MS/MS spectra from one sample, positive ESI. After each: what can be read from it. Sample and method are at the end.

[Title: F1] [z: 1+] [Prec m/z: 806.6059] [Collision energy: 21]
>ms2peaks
184.0736 ... 80 C5H15NO4P+
264.2686 ... 125 C18H34N+
361.2735 ... 165 C23H37O3+
387.2886 ... 90 C25H39O3+
392.2914 ... 92 C20H43NO4P+
415.3208 ... 205 C27H43O3+
446.3407 ... 85
665.5829 ... 62
719.4590 ... 68
806.6014 ... 1000 C47H85NO7P+ (precursor)
The ion is C47H85NO7P+. It comes off at 8.4 min.

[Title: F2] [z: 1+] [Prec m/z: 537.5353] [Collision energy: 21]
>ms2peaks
281.2952 ... 286 C18H37N2+
282.2791 ... 464 C18H36NO+
299.3056 ... 442 C18H39N2O+
519.5226 ... 22
537.5348 ... 1000 C34H69N2O2+ (precursor)
The ion is C34H69N2O2+. It comes off at 8.5 min.

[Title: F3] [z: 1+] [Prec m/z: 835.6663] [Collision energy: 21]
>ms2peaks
146.9818 ... 27 C2H5NaO4P+
652.5997 ... 419 C42H79NNaO2+
653.6041 ... 22
776.5925 ... 418 C44H84NNaO6P+ (C3H9N lost)
777.5967 ... 21
835.6663 ... 1000 C47H93N2NaO6P+ (precursor)
The ion is C47H93N2NaO6P+. It comes off at 8.5 min.

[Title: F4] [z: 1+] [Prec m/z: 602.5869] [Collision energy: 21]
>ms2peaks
224.2370 ... 24 C15H30N+
236.2370 ... 283 C16H30N+
252.2683 ... 53 C17H34N+
254.2476 ... 49 C16H32NO+
262.2527 ... 40 C18H32N+
264.2684 ... 548 C18H34N+
282.2789 ... 91 C18H36NO+
572.5748 ... 25 C39H74NO+ (CH2O lost)
584.5756 ... 69 C40H74NO+ (H2O lost)
602.5862 ... 1000 C40H76NO2+ (precursor)
The ion is C40H76NO2+. Likely class: Sphingolipids. It comes off at 8.5 min.

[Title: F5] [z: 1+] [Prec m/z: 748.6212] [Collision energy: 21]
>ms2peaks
184.0732 ... 1000 C5H15NO4P+
748.6211 ... 780 C42H87NO7P+ (precursor)
[M+H]+ of PC O-34:0, C42H86NO7P. It comes off at 8.5 min.

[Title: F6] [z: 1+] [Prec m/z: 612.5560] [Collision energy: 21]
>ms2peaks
313.2737 ... 950 C19H37O3+
339.2893 ... 902 C21H39O3+
577.5187 ... 1000 C37H69O4+ (H2O + NH3 lost)
595.5297 ... 91 C37H71O5+ (NH3 lost)
612.5537 ... 198 C37H74NO5+ (precursor)
diacylglycerol; DG 16:0_18:1; C37H70O5; [M+NH4]+. Chain lengths come from the fragments; sn-positions and double-bond positions are open. It comes off at 8.5 min.

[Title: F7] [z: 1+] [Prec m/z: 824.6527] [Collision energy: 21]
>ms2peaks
184.0733 ... 1000 C5H15NO4P+
641.6035 ... 47 C47H77+
683.5961 ... 122 C45H79O4+
765.5993 ... 43
824.6566 ... 846 C48H91NO7P+ (precursor)
Lipid: PC O-40:4 (C48H90NO7P, [M+H]+). It comes off at 8.5 min.

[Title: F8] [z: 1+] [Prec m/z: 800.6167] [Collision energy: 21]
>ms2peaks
184.0732 ... 1000 C5H15NO4P+
660.6004 ... 68
The ion is C45H87NO8P+. It comes off at 8.5 min.

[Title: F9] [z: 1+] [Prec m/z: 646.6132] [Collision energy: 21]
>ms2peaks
250.2533 ... 69 C17H32N+
262.2529 ... 853 C18H32N+
264.2686 ... 121 C18H34N+
280.2634 ... 136 C18H34NO+
610.5911 ... 94 C42H76NO+ (2 H2O lost)
628.6022 ... 1000 C42H78NO2+ (H2O lost)
646.6129 ... 128 C42H80NO3+ (precursor)
The ion is C42H80NO3+. Likely class: Sphingolipids. It comes off at 8.6 min.

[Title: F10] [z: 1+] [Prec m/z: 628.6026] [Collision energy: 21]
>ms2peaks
250.2529 ... 72 C17H32N+
262.2528 ... 771 C18H32N+
264.2686 ... 100 C18H34N+
280.2635 ... 119 C18H34NO+
610.5920 ... 71 C42H76NO+ (H2O lost)
628.6020 ... 1000 C42H78NO2+ (precursor)
The ion is C42H78NO2+. It comes off at 8.6 min.

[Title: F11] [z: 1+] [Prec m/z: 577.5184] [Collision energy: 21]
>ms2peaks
71.0854 ... 28 C5H11+
81.0698 ... 35 C6H9+
83.0855 ... 33 C6H11+
85.1012 ... 18 C6H13+
95.0854 ... 42 C7H11+
97.1012 ... 19 C7H13+
109.1011 ... 29 C8H13+
239.2372 ... 16 C16H31O+
265.2525 ... 20 C18H33O+
577.5186 ... 1000 C37H69O4+ (precursor)
The ion is C37H69O4+. It comes off at 8.6 min.

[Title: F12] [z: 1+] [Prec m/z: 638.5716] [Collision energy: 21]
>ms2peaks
102.1276 ... 303
339.2892 ... 1000 C21H39O3+
537.5341 ... 79
565.5659 ... 63
603.5338 ... 553 C39H71O4+ (H2O + NH3 lost)
621.5447 ... 73 C39H73O5+ (NH3 lost)
638.5690 ... 150 C39H76NO5+ (precursor)
The ion is C39H76NO5+. Likely class: Glycerolipids. It comes off at 8.6 min.

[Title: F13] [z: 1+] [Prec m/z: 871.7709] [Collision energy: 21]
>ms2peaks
209.2012 ... 375 C13H25N2+
264.2685 ... 1000 C18H34N+
282.2796 ... 105 C18H36NO+
614.6221 ... 259
632.6334 ... 522 C42H82NO2+
686.6164 ... 87
687.6266 ... 299
794.6866 ... 912 C48H92NO7+ (C3H11NO lost)
795.6902 ... 86
812.6967 ... 731 C48H94NO8+ (C3H9N lost)
[M+NH4]+ of HexCer 45:1;O2, C51H99NO8. It comes off at 8.6 min.

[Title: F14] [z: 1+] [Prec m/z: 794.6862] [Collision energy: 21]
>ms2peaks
252.2685 ... 49 C17H34N+
264.2685 ... 652 C18H34N+
282.2791 ... 47 C18H36NO+
614.6230 ... 98 C42H80NO+
616.6384 ... 45 C42H82NO+
632.6335 ... 59 C42H82NO2+
794.6863 ... 1000 C48H92NO7+ (precursor)
C48H92NO7+; most likely C48H93NO8 as [M+H-H2O]+. No structure assigned. It comes off at 8.7 min.

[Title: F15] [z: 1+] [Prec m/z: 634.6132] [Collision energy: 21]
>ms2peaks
250.2529 ... 317 C17H32N+
252.2681 ... 51 C17H34N+
264.2686 ... 575 C18H34N+
265.2715 ... 54
268.2637 ... 53 C17H34NO+
282.2789 ... 87 C18H36NO+
598.5911 ... 71 C41H76NO+ (2 H2O lost)
616.6021 ... 1000 C41H78NO2+ (H2O lost)
617.6057 ... 43
634.6214 ... 91
Level 3: Cer 41:2;O2 | C41H79NO3 | [M+H]+. Only the total of carbons and double bonds is known. It comes off at 8.7 min.

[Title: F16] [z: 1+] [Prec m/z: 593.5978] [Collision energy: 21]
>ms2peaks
309.3262 ... 271 C20H41N2+
310.3102 ... 467 C20H40NO+
327.3368 ... 376 C20H43N2O+
593.5972 ... 1000 C38H77N2O2+ (precursor)
The ion is C38H77N2O2+. Likely class: Fatty Acyls. It comes off at 8.7 min.

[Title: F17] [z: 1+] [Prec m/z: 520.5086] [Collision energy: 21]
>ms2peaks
83.0855 ... 20 C6H11+
264.2687 ... 27 C18H34N+
280.2634 ... 98 C18H34NO+
502.4978 ... 412 C34H64NO+ (H2O lost)
503.5007 ... 18
520.5083 ... 1000 C34H66NO2+ (precursor)
The ion is C34H66NO2+. It comes off at 8.7 min.

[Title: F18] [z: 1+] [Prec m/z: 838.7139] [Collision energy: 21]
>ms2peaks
184.0732 ... 418
264.2684 ... 1000 C18H34N+
282.2793 ... 126 C18H36NO+
640.6382 ... 177 C44H82NO+
655.6207 ... 113
658.6490 ... 518 C44H84NO2+
676.6596 ... 121 C44H86NO3+
779.6262 ... 124
820.7017 ... 897 C50H94NO7+ (H2O lost)
838.7018 ... 333
HexCer 18:1;O2/26:1, C50H95NO8, [M+H]+; hexosylceramide by its class-specific fragments. Double-bond positions are not determined. It comes off at 8.7 min.

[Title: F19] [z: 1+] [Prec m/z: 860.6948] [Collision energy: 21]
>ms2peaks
203.0851 ... 9 C16H11+
675.6302 ... 5 C44H83O4+
773.5009 ... 6
860.6948 ... 1000 C50H95NNaO8+ (precursor)
[M+Na]+ of HexCer 44:2;O2, C50H95NO8. Another ion of the same compound would help confirm this. It comes off at 8.7 min.

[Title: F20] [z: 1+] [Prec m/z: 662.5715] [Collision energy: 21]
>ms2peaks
203.1794 ... 84 C15H23+
287.2370 ... 155 C20H31O+
341.3049 ... 784 C21H41O3+
361.2737 ... 137 C23H37O3+
495.2652 ... 808
551.3279 ... 1000
607.3902 ... 845
627.5327 ... 84 C41H71O4+ (H2O + NH3 lost)
645.5418 ... 195
662.5651 ... 250 C41H76NO5+ (precursor)
DG 18:0_20:4, C41H72O5, [M+NH4]+; diacylglycerol by its class-specific fragments. Double-bond positions are not determined. It comes off at 8.7 min.

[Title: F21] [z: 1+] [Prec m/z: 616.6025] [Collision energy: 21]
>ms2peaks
238.2530 ... 31 C16H32N+
250.2528 ... 354 C17H32N+
252.2687 ... 40 C17H34N+
262.2527 ... 52 C18H32N+
264.2685 ... 491 C18H34N+
268.2634 ... 59 C17H34NO+
282.2791 ... 76 C18H36NO+
586.5923 ... 25 C40H76NO+ (CH2O lost)
598.5921 ... 75 C41H76NO+ (H2O lost)
616.6021 ... 1000 C41H78NO2+ (precursor)
The ion is C41H78NO2+. Likely class: Sphingolipids. It comes off at 8.7 min.

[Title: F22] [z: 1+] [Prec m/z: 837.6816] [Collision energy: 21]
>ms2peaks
146.9817 ... 35 C2H5NaO4P+
654.6150 ... 412 C42H81NNaO2+
655.6203 ... 24
778.6079 ... 469 C44H86NNaO6P+ (C3H9N lost)
779.6144 ... 30
837.6822 ... 1000 C47H95N2NaO6P+ (precursor)
The ion is C47H95N2NaO6P+. It comes off at 8.7 min.

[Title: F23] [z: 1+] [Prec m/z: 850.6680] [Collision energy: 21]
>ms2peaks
184.0732 ... 969 C5H15NO4P+
667.6167 ... 59
791.6122 ... 83
850.6703 ... 1000 C50H93NO7P+ (precursor)
Lipid: PC O-42:5 (C50H92NO7P, [M+H]+). Only the total of carbons and double bonds is known. It comes off at 8.8 min.

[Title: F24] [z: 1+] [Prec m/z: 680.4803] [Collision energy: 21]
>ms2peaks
88.1121 ... 1000
227.2429 ... 47
310.3105 ... 69 C20H40NO+
311.3596 ... 43
323.7175 ... 40
365.3826 ... 41
564.3575 ... 45
593.5967 ... 131
663.4510 ... 122
The ion is C42H67NO4P+. Another ion of the same compound would help confirm this. It comes off at 8.8 min.

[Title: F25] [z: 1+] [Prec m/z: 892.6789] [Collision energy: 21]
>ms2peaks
184.0732 ... 1000 C5H15NO4P+
892.6791 ... 886 C52H95NO8P+ (precursor)
phosphatidylcholine; PC 44:5; C52H94NO8P; [M+H]+. Sum composition; the individual chains are not resolved. It comes off at 8.8 min.

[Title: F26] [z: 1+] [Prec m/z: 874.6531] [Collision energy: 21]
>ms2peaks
184.0733 ... 122
689.6430 ... 1000 C45H85O4+
690.6479 ... 57
874.6542 ... 525 C48H93NO10P+ (precursor)
Lipid: PS 42:1 (C48H92NO10P, [M+H]+). It comes off at 8.8 min.

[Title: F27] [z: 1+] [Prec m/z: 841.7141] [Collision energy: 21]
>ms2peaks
184.0732 ... 1000 C5H15NO4P+
841.7190 ... 447 C49H98N2O6P+ (precursor)
[M+H]+ of SM 44:2;O2, C49H97N2O6P (rule-based lipid annotation). Only the total of carbons and double bonds is known. It comes off at 8.8 min.

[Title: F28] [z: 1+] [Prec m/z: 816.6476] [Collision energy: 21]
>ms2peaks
184.0733 ... 1000 C5H15NO4P+
185.0770 ... 106
C46H91NO8P+; most likely C46H90NO8P as [M+H]+. No structure assigned. It comes off at 8.8 min.

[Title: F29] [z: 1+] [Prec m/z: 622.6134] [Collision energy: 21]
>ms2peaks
252.2686 ... 86 C17H34N+
264.2685 ... 904 C18H34N+
282.2791 ... 136 C18H36NO+
586.5916 ... 80 C40H76NO+ (2 H2O lost)
604.6021 ... 1000 C40H78NO2+ (H2O lost)
622.6121 ... 93 C40H80NO3+ (precursor)
Cer 18:1;O2/22:0, C40H79NO3, [M+H]+; ceramide by its class-specific fragments. Double-bond positions are not determined. It comes off at 8.8 min.

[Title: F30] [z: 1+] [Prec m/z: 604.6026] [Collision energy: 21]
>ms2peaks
252.2685 ... 80 C17H34N+
264.2684 ... 897 C18H34N+
282.2790 ... 145 C18H36NO+
586.5919 ... 66 C40H76NO+ (H2O lost)
604.6018 ... 1000 C40H78NO2+ (precursor)
The ion is C40H78NO2+. May be an in-source fragment of F29. It comes off at 8.8 min.

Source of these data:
Organism: Homo sapiens; human cytomegalovirus
Acquired on: Thermo Orbitrap Exploris 240
Study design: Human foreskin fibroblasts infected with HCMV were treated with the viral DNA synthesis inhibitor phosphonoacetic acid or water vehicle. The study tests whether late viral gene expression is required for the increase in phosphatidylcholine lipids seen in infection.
Method: positive mode, reversed phase C18
Time: 72 hours post infection
Strain: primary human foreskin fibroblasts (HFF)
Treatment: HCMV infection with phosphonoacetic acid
Material: cultured primary fibroblast cells
Dose: 100 ug/mL
Study: Measuring PC lipids in HCMV infected fibroblasts treated with phosphonoacetic acid (PAA).
